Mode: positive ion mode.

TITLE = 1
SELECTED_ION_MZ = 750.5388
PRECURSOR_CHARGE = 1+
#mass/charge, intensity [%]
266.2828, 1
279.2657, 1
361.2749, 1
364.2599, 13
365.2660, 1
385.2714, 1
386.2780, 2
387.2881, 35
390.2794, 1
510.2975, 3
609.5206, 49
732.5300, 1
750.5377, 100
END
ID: Tentative: PE O-38:6 (C43H76NO7P, [M+H]+). Class: ether phosphatidylethanolamine. Retention 399 s.
Fragment ions: 750.5377 precursor; 387.2881 C25H39O3+; 364.2599 C18H39NO4P+; 361.2749 C23H37O3+; 266.2828 C18H36N+

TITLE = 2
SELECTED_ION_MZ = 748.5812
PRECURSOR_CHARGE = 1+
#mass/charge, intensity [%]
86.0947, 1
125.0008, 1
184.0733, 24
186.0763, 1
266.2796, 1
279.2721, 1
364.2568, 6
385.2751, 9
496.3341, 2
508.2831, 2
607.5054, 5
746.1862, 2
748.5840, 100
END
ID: phosphatidylcholine; PC 33:0; C41H82NO8P; [M+H]+. Retention 411 s.
Fragment ions: 748.5840 precursor; 607.5054 C34H72O6P+; 385.2751 C25H37O3+; 184.0733 C5H15NO4P+; 125.0008 C2H6O4P+

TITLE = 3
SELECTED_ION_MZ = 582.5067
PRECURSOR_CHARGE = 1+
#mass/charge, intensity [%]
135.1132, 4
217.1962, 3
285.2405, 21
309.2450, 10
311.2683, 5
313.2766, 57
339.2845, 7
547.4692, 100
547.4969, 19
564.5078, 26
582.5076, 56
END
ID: The ion is C35H68NO5+. Likely class: Glycerolipids. Estimated probability 1.00. Retention 424 s.
Fragment ions: 582.5076 precursor; 547.4969 C35H65NO3+•; 547.4692 C35H63O4+ (H2O + NH3 lost); 313.2766 C22H35N+•; 309.2450 C22H31N+•

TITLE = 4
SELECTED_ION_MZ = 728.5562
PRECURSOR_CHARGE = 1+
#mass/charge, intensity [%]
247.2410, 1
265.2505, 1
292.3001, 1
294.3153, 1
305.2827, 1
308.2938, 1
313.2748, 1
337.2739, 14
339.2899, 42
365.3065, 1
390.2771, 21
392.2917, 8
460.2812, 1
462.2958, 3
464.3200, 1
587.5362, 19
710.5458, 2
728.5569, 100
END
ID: C41H79NO7P+; most likely C41H78NO7P as [M+H]+. No structure assigned. Likely class: Glycerophospholipids. Estimated probability 0.99. Retention 435 s.
Fragment ions: 728.5569 precursor; 710.5458 C41H77NO6P+ (H2O lost); 587.5362 C39H71O3+; 462.2958 C23H45NO6P+; 392.2917 C20H43NO4P+; 339.2899 C21H39O3+; 337.2739 C21H37O3+

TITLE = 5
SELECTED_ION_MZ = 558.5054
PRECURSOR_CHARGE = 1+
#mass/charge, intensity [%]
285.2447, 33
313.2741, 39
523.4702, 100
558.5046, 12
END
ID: The ion is C33H68NO5+. Likely class: Glycerolipids. Estimated probability 1.00. Retention 441 s.
Fragment ions: 558.5046 precursor; 523.4702 C33H63O4+ (H2O + NH3 lost); 313.2741 C19H37O3+; 285.2447 C20H31N+•

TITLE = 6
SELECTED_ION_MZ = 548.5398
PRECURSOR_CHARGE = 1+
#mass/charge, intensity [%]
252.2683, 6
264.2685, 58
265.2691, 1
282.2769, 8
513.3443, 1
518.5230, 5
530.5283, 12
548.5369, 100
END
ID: The ion is C36H70NO2+. Likely class: Sphingolipids. Estimated probability 1.00. Retention 444 s.
Fragment ions: 548.5369 precursor; 530.5283 C36H68NO+ (H2O lost); 264.2685 C18H34N+; 252.2683 C17H34N+

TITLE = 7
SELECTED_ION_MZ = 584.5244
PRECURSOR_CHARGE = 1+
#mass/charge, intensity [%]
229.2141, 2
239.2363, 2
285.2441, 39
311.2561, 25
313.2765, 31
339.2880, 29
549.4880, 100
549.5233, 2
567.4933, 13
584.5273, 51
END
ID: The ion is C35H70NO5+. Likely class: Glycerolipids. Estimated probability 1.00. Retention 444 s.
Fragment ions: 584.5273 precursor; 549.4880 C35H65O4+ (H2O + NH3 lost); 339.2880 C21H39O3+; 313.2765 C22H35N+•; 285.2441 C17H33O3+

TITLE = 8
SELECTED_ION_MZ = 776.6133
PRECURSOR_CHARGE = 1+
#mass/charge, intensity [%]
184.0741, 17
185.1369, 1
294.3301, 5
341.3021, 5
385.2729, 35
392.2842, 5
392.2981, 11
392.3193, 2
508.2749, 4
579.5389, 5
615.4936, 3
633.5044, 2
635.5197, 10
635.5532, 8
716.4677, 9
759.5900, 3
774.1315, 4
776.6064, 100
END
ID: [M+H]+ of PC 35:0, C43H86NO8P (rule-based lipid annotation). Retention 453 s.
Fragment ions: 759.5900 C43H84O8P+ (NH3 lost); 635.5532 C40H76O3P+; 579.5389 C40H69NO+•; 184.0741 C5H15NO4P+

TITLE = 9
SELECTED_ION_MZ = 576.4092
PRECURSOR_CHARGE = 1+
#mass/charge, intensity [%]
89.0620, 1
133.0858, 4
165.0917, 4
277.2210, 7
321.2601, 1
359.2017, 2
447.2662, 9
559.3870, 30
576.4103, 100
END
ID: C30H58NO9+; most likely C30H54O9 as [M+NH4]+. No structure assigned. Likely class: Benzene and substituted derivatives. Estimated probability 0.96. Retention 455 s.
Fragment ions: 576.4103 precursor; 559.3870 C30H55O9+ (NH3 lost); 165.0917 C10H13O2+; 133.0858 C6H13O3+
Ranked candidates for C30H54O9 [M+NH4]+: Anapoe-X-114, CC(C)(C)CC(C)(C)c1ccc(OCCOCCOCCOCCOCCOCCOCCOCCO)cc1: 0.56; CCCCCCCCc1ccc(OCCOCCOCCOCCOCCOCCOCCOCCO)cc1: 0.05; not listed: 0.39

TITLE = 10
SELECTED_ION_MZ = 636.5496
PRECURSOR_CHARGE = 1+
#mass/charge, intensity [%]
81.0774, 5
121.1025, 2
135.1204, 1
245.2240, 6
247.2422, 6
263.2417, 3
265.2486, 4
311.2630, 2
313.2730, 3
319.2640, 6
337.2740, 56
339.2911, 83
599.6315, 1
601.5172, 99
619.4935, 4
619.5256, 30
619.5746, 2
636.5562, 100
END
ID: C39H74NO5+; most likely C39H70O5 as [M+NH4]+. No structure assigned. Likely class: Glycerolipids. Estimated probability 0.92. Retention 455 s.
Fragment ions: 636.5562 precursor; 601.5172 C39H69O4+ (H2O + NH3 lost); 339.2911 C21H39O3+; 337.2740 C21H37O3+; 319.2640 C21H35O2+; 247.2422 C18H31+

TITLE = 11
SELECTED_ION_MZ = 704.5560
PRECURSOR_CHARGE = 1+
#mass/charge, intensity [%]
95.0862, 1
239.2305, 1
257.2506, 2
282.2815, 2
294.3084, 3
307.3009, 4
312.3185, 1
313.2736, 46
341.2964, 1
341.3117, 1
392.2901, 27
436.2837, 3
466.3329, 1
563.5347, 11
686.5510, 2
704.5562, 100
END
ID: [M+H]+ of PE O-34:1, C39H78NO7P. Estimated probability 0.92. Retention 458 s.
Fragment ions: 704.5562 precursor; 686.5510 C39H77NO6P+ (H2O lost); 436.2837 C21H43NO6P+; 392.2901 C20H43NO4P+; 313.2736 C19H37O3+; 307.3009 C21H39O+

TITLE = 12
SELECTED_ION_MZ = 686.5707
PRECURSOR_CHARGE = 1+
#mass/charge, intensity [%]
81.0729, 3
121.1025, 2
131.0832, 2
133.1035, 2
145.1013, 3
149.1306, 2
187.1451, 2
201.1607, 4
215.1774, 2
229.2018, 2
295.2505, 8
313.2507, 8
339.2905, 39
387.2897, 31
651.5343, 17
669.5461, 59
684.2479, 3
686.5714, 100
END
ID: Fragments are those of a diacylglycerol. Mass fits DG 18:1_22:5, C43H72O5, as [M+NH4]+. Retention 460 s.
Fragment ions: 686.5714 precursor; 669.5461 C43H73O5+ (NH3 lost); 651.5343 C43H71O4+ (H2O + NH3 lost); 387.2897 C25H39O3+; 339.2905 C21H39O3+; 313.2507 C22H33O+; 145.1013 C11H13+

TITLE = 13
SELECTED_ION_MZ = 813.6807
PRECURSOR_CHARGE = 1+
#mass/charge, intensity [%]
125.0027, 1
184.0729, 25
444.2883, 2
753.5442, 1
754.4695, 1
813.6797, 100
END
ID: Fragments are those of a sphingomyelin. Mass fits SM 42:2;O2, C47H93N2O6P, as [M+H]+. Retention 461 s.
Fragment ions: 813.6797 precursor; 184.0729 C5H15NO4P+

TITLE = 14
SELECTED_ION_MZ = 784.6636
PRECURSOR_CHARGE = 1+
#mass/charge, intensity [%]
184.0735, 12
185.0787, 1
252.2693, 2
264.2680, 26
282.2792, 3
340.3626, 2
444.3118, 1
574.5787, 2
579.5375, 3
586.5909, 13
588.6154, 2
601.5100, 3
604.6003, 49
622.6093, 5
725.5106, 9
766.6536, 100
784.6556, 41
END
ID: The ion is C46H90NO8+. Likely class: Sphingolipids. Estimated probability 1.00. Retention 471 s.
Fragment ions: 766.6536 C46H88NO7+ (H2O lost); 604.6003 C40H78NO2+; 586.5909 C40H76NO+; 264.2680 C18H34N+; 184.0735 C9H12O4+•

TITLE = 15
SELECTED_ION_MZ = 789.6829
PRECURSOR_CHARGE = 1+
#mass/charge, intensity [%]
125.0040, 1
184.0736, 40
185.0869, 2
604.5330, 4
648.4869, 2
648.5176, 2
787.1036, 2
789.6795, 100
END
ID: sphingomyelin; SM 40:0;O2; C45H93N2O6P; [M+H]+. Retention 481 s.
Fragment ions: 789.6795 precursor; 184.0736 C5H15NO4P+

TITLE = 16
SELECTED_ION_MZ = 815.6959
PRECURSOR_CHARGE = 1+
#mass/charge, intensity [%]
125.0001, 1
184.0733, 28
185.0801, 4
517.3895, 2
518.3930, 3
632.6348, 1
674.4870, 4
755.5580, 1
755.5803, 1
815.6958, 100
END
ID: SM 42:1;O2, C47H95N2O6P, [M+H]+; sphingomyelin by its class-specific fragments. Retention 481 s.
Fragment ions: 815.6958 precursor; 632.6348 C42H82NO2+; 184.0733 C5H15NO4P+

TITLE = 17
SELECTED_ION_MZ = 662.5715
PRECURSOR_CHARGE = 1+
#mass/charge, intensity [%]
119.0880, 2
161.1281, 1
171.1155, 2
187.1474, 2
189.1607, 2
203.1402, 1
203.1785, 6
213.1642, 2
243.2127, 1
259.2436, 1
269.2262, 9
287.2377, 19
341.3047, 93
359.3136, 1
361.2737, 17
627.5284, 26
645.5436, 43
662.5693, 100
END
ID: Best ion formula, uncertain: C41H76NO5+. Retention 484 s.
Fragment ions: 662.5693 precursor; 645.5436 C41H73O5+ (NH3 lost); 361.2737 C23H37O3+; 341.3047 C21H41O3+; 287.2377 C20H31O+; 269.2262 C20H29+; 203.1785 C15H23+

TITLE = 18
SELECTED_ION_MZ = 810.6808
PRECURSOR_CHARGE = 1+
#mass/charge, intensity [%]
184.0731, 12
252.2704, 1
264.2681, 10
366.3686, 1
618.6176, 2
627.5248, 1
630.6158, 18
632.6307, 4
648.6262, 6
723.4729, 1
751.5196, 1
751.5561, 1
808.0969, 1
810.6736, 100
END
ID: Level 3: HexCer 18:1;O2/24:1 | C48H91NO8 | [M+H]+. Retention 491 s.
Fragment ions: 810.6736 precursor; 648.6262 C42H82NO3+; 632.6307 C42H82NO2+; 630.6158 C42H80NO2+; 618.6176 C41H80NO2+; 264.2681 C18H34N+

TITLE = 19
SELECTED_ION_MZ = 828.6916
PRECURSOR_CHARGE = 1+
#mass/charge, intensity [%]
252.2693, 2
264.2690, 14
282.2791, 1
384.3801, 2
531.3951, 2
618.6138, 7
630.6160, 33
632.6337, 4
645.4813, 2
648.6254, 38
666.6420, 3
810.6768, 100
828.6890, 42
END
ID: The ion is C48H94NO9+. Likely class: Sphingolipids. Estimated probability 1.00. Retention 492 s.
Fragment ions: 828.6890 precursor; 810.6768 C48H92NO8+ (H2O lost); 648.6254 C42H82NO3+; 632.6337 C42H82NO2+; 630.6160 C42H80NO2+; 264.2690 C18H34N+

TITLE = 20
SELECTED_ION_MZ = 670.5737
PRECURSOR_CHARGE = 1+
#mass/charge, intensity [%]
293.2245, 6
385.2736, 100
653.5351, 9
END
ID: C43H76NO4+; most likely C43H72O4 as [M+NH4]+. No structure assigned. Likely class: Glycerolipids. Estimated probability 0.93. Retention 504 s.
Fragment ions: 385.2736 C25H37O3+

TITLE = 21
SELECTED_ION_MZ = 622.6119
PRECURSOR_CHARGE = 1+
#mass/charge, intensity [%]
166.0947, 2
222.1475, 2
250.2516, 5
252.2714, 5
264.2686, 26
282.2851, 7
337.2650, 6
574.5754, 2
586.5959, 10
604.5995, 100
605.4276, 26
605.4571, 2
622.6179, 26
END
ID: C40H80NO3+; most likely C40H79NO3 as [M+H]+. No structure assigned. Likely class: Sphingolipids. Estimated probability 0.97. Retention 508 s.
Fragment ions: 622.6179 precursor; 604.5995 C40H78NO2+ (H2O lost); 586.5959 C40H76NO+ (2 H2O lost); 264.2686 C18H34N+; 250.2516 C17H32N+

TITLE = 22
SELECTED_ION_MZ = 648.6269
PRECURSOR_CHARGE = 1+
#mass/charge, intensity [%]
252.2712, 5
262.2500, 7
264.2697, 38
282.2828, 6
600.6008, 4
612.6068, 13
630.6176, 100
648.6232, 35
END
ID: The ion is C42H82NO3+. Likely class: Sphingolipids. Estimated probability 1.00. Retention 509 s.
Fragment ions: 648.6232 precursor; 630.6176 C42H80NO2+ (H2O lost); 612.6068 C42H78NO+ (2 H2O lost); 264.2697 C18H34N+

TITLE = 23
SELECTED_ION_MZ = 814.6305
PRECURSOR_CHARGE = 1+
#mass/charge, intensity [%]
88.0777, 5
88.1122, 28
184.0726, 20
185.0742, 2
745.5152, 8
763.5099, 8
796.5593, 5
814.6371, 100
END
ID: Lipid: PC 38:2 (C46H88NO8P, [M+H]+). Retention 532 s.
Fragment ions: 814.6371 precursor; 184.0726 C5H15NO4P+; 88.1122 C5H14N+

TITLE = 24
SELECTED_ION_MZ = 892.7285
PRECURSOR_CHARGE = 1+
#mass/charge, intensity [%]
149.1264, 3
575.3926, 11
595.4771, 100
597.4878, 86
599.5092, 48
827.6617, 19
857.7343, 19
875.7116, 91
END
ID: The ion is C57H98NO6+. Likely class: Glycerolipids. Estimated probability 0.98. Retention 580 s.
Fragment ions: 875.7116 C57H95O6+ (NH3 lost); 597.4878 C39H65O4+; 595.4771 C35H65NO6+•

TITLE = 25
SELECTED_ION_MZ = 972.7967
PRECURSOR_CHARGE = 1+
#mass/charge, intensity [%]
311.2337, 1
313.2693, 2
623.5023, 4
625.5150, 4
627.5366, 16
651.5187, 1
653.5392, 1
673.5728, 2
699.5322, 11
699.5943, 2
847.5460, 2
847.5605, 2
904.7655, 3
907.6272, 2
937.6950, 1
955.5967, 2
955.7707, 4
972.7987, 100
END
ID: triacylglycerol; TG 60:10; C63H102O6; [M+NH4]+. Retention 613 s.
Fragment ions: 972.7987 precursor; 955.7707 C63H103O6+ (NH3 lost); 699.5943 C45H79O5+; 699.5322 C47H71O4+; 673.5728 C43H77O5+; 627.5366 C41H71O4+; 623.5023 C41H67O4+

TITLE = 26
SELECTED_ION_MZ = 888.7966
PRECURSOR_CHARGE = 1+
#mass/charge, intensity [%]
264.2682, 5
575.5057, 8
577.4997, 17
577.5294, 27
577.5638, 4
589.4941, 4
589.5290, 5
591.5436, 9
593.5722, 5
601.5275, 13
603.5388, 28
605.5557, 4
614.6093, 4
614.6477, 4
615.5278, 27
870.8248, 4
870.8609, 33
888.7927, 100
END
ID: Precursor ion composition C56H106NO6+; no structure assigned. Retention 635 s.
Fragment ions: 888.7927 precursor; 614.6093 C38H80NO4+; 603.5388 C39H71O4+; 575.5057 C37H67O4+; 264.2682 C18H34N+

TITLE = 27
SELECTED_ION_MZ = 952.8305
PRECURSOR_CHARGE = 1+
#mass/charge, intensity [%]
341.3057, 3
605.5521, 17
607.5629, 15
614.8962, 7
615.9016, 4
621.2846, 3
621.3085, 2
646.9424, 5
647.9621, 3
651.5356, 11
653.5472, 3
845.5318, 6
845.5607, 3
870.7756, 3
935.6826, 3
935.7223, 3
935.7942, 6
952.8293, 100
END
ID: The ion is C61H110NO6+. Likely class: Glycerolipids. Estimated probability 0.98. Retention 640 s.
Fragment ions: 952.8293 precursor; 870.7756 C59H100NO3+ (C2H10O3 lost); 653.5472 C43H73O4+; 651.5356 C43H71O4+; 607.5629 C39H75O4+; 605.5521 C39H73O4+; 341.3057 C21H41O3+

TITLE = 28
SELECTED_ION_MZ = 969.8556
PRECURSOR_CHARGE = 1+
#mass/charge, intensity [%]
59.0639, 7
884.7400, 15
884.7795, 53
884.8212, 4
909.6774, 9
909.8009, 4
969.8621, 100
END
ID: The ion is C61H113N2O6+. Another ion of the same compound would help confirm this. Estimated probability 0.97. Retention 643 s.
Fragment ions: 969.8621 precursor; 909.8009 C58H105N2O5+ (C3H8O lost); 884.7795 C57H104O6+•

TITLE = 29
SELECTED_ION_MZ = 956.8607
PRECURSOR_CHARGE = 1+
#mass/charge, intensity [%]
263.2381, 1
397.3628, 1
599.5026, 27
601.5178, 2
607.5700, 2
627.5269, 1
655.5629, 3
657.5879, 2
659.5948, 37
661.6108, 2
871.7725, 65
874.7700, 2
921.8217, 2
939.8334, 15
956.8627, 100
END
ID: Level 3: TG 58:4 | C61H110O6 | [M+NH4]+. Sum composition; the individual chains are not resolved. Retention 656 s.
Fragment ions: 956.8627 precursor; 939.8334 C61H111O6+ (NH3 lost); 871.7725 C56H103O6+ (C5H11N lost); 659.5948 C43H79O4+; 655.5629 C43H75O4+; 599.5026 C39H67O4+

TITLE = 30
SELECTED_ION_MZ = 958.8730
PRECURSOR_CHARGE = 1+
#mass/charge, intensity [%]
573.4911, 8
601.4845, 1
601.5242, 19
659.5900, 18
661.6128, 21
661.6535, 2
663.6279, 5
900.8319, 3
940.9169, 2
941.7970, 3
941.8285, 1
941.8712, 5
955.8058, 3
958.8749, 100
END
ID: The ion is C61H116NO6+. Likely class: Glycerolipids. Estimated probability 1.00. Retention 669 s.
Fragment ions: 958.8749 precursor; 941.8712 C61H115NO5+•; 663.6279 C43H83O4+; 661.6535 C44H85O3+; 661.6128 C43H81O4+; 573.4911 C37H65O4+

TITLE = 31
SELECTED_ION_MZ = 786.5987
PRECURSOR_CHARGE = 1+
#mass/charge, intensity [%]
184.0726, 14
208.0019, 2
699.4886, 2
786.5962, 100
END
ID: The ion is C44H85NO8P+. Likely class: Glycerophospholipids. Estimated probability 0.96. Retention 747 s.
Fragment ions: 786.5962 precursor; 184.0726 C5H15NO4P+

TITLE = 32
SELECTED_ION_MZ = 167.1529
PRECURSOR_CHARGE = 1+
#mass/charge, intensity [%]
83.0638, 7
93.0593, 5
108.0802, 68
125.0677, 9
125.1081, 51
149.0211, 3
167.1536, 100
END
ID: The ion is C10H19N2+. Estimated probability 0.91. Retention 886 s.
Fragment ions: 167.1536 precursor; 125.1081 C7H13N2+ (C3H6 lost); 108.0802 C7H10N+ (C3H9N lost)

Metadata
Source: Rattus norvegicus
Study design: Rats selectively bred for low (LCR) or high (HCR) running capacity were sampled at rest or after 10 minutes of exercise. Mitochondria isolated from gastrocnemius muscle were profiled by lipidomics-style LC-MS. The design compares exercise versus rest and the two lines.
Method: positive mode
Treatment: 10 minutes exercise
Material: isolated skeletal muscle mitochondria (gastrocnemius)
Strain: low capacity runner (LCR)
Study: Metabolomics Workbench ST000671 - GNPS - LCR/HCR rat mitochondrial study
Tags: Metabolomics Workbench, ST000671, MS analysis
Repository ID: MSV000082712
